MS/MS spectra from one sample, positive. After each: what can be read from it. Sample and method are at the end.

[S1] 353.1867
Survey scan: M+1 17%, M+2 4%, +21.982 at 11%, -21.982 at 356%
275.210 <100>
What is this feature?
Composition C16H30N2NaO3S+; not identified further. Another ion of the same compound would help confirm this. (p = 0.94). Retention time: 4.2 min. CE 30.
Peaks:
  275.210 C15H28N2NaO+ (CH2O2S lost)

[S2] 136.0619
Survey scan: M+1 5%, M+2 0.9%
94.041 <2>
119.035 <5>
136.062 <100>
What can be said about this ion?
Composition C5H6N5+; not identified further. (p = 1.00). Retention time: 4.2 min. CE 30.
Peaks:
  136.062 C5H6N5+ precursor
  119.035 C5H3N4+ (NH3 lost)
  94.041 C4H4N3+ (CH2N2 lost)

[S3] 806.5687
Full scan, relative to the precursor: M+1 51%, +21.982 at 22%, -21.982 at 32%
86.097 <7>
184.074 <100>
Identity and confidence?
[M+H]+ of PC 38:6, C46H80NO8P. (p = 0.97). Retention time: 4.2 min. CE 30.
Peaks:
  184.074 C5H15NO4P+
  86.097 C5H12N+

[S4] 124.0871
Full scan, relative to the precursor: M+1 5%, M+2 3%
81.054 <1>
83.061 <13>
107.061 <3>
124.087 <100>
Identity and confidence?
Composition C6H10N3+; not identified further. (p = 1.00). Retention time: 4.2 min. CE 30.
Peaks:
  124.087 C6H10N3+ precursor
  107.061 C6H7N2+ (NH3 lost)
  83.061 C4H7N2+ (C2H3N lost)

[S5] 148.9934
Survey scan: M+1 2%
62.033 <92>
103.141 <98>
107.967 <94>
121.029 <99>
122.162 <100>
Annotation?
No annotation. Retention time: 4.2 min. CE 30.

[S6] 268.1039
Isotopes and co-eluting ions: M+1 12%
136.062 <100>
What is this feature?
Composition C10H14N5O4+; not identified further. (p = 0.93). Retention time: 4.3 min. CE 30.
Peaks:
  136.062 C5H6N5+
Chance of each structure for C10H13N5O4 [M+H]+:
  2-(hydroxymethyl)-5-(2-imino-1H-purin-9-yl)oxolane-3,4-diol, N=c1nc2c(c[nH]1)ncn2C1OC(CO)C(O)C1O 0.22
  Adenosine, Nc1ncnc2c1ncn2C1OC(CO)C(O)C1O 0.08
  Nc1nncc2c1ncn2C1OC(CO)C(O)C1O 0.05
  other 0.65

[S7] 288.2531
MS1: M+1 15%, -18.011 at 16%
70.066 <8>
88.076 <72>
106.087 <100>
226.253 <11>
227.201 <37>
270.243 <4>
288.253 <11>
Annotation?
[M+H]+ of Lauryl diethanolamide (C16H33NO3); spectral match. CCCCCCCCCCCC(=O)N(CCO)CCO Branching and double-bond position are not determined by this spectrum. Retention time: 4.3 min. CE 30.
Peaks:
  288.253 C16H34NO3+ precursor
  227.201 C14H27O2+ (C2H7NO lost)
  106.087 C4H12NO2+
  88.076 C4H10NO+
  70.066 C4H8N+

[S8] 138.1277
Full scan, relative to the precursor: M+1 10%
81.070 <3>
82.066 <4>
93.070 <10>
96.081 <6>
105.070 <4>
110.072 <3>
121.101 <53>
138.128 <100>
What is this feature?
Composition C9H16N+; not identified further. (p = 1.00). Retention time: 4.3 min. CE 30.
Peaks:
  138.128 C9H16N+ precursor
  121.101 C9H13+ (NH3 lost)
  96.081 C6H10N+ (C3H6 lost)
  93.070 C7H9+ (C2H7N lost)
  82.066 C5H8N+ (C4H8 lost)
  81.070 C6H9+ (C3H7N lost)

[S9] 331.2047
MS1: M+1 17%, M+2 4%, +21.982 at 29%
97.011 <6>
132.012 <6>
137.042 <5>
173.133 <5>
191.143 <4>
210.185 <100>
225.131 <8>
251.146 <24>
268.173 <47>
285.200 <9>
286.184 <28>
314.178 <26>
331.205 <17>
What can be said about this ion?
Composition C16H31N2O3S+; not identified further. Likely class: Carboxylic acids and derivatives. (p = 0.96). Retention time: 4.3 min. CE 30.
Peaks:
  331.205 C16H31N2O3S+ precursor
  286.184 C15H28NO2S+ (CH3NO lost)
  285.200 C15H29N2OS+ (CH2O2 lost)
  268.173 C15H26NOS+ (CH5NO2 lost)
  251.146 C15H23OS+ (CH8N2O2 lost)
  225.131 C13H21OS+
  210.185 C13H24NO+
  191.143 C13H19O+
  173.133 C13H17+
  137.042 C8H9S+
  132.012 C4H6NO2S+
  97.011 C5H5S+

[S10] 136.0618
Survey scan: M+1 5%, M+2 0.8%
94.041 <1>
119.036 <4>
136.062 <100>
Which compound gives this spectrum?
Composition C5H6N5+; not identified further. (p = 1.00). Retention time: 4.3 min. CE 30.
Peaks:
  136.062 C5H6N5+ precursor
  119.036 C5H3N4+ (NH3 lost)
  94.041 C4H4N3+ (CH2N2 lost)

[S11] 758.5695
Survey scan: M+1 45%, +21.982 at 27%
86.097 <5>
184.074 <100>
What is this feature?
[M+H]+ of PC 34:2, C42H80NO8P. (p = 0.99). Retention time: 4.3 min. CE 30.
Peaks:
  184.074 C5H15NO4P+
  86.097 C5H12N+

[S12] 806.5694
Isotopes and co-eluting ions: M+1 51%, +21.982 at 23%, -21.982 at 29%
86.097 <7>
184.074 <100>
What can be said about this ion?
[M+H]+ of PC 38:6, C46H80NO8P. (p = 0.97). Retention time: 4.3 min. CE 30.
Peaks:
  184.074 C5H15NO4P+
  86.097 C5H12N+

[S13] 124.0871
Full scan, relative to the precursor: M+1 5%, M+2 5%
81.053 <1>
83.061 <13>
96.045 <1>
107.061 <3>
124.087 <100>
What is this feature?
Composition C6H10N3+; not identified further. (p = 1.00). Retention time: 4.3 min. CE 30.
Peaks:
  124.087 C6H10N3+ precursor
  107.061 C6H7N2+ (NH3 lost)
  83.061 C4H7N2+ (C2H3N lost)

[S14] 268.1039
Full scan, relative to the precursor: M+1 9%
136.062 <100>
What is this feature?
Best ion formula, uncertain: C10H14N5O4+. (p = 0.75). Retention time: 4.3 min. CE 30.
Peaks:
  136.062 C5H6N5+
Chance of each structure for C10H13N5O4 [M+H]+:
  2-(hydroxymethyl)-5-(2-imino-1H-purin-9-yl)oxolane-3,4-diol, N=c1nc2c(c[nH]1)ncn2C1OC(CO)C(O)C1O 0.10
  Adenosine, Nc1ncnc2c1ncn2C1OC(CO)C(O)C1O 0.06
  2-(6-aminopurin-9-yl)oxane-3,4,5-triol, Nc1ncnc2c1ncn2C1OCC(O)C(O)C1O 0.03
  other 0.81

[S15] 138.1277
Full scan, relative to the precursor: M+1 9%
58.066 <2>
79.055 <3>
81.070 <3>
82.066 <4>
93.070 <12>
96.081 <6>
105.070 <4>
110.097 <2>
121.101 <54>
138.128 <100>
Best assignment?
Composition C9H16N+; not identified further. (p = 1.00). Retention time: 4.3 min. CE 30.
Peaks:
  138.128 C9H16N+ precursor
  121.101 C9H13+ (NH3 lost)
  110.097 C7H12N+ (C2H4 lost)
  96.081 C6H10N+ (C3H6 lost)
  93.070 C7H9+ (C2H7N lost)
  82.066 C5H8N+ (C4H8 lost)
  81.070 C6H9+ (C3H7N lost)
  79.055 C6H7+ (C3H9N lost)
  58.066 C3H8N+ (C6H8 lost)

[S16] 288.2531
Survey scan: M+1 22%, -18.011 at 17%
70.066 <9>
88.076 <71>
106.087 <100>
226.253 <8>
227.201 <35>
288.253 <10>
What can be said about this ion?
[M+H]+ of Lauryl diethanolamide (C16H33NO3); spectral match. CCCCCCCCCCCC(=O)N(CCO)CCO Chain, branch and double-bond positions are not determined. Retention time: 4.3 min. CE 30.
Peaks:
  288.253 C16H34NO3+ precursor
  227.201 C14H27O2+ (C2H7NO lost)
  106.087 C4H12NO2+
  88.076 C4H10NO+
  70.066 C4H8N+

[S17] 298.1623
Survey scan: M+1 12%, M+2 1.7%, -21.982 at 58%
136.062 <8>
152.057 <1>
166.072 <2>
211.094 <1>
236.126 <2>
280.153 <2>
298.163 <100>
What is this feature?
Ion C13H25NNaO5+, likely [M+Na]+ of C13H25NO5; structure open. Another ion of the same compound would help confirm this. (p = 0.93). Retention time: 4.3 min. CE 30.
Peaks:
  298.163 C13H25NNaO5+ precursor
  280.153 C13H23NNaO4+ (H2O lost)
  236.126 C11H19NNaO3+ (C2H6O2 lost)
  211.094 C9H16NaO4+ (C4H9NO lost)
  166.072 C5H12NO5+
  152.057 C4H10NO5+
  136.062 C4H10NO4+

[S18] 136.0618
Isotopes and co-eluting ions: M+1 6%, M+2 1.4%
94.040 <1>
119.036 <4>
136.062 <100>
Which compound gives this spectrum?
Composition C5H6N5+; not identified further. (p = 1.00). Retention time: 4.3 min. CE 30.
Peaks:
  136.062 C5H6N5+ precursor
  119.036 C5H3N4+ (NH3 lost)
  94.040 C4H4N3+ (CH2N2 lost)

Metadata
Species: Mus musculus
Mass spectrometer: Thermo Q Exactive HF-X Orbitrap
Material: Liver
Method: HILIC positive mode
Extract: acetonitrile/methanol/water 4/4/2
Treatment: fasting 18 h
Genotype: hepatic Pptc7 knockout
Sample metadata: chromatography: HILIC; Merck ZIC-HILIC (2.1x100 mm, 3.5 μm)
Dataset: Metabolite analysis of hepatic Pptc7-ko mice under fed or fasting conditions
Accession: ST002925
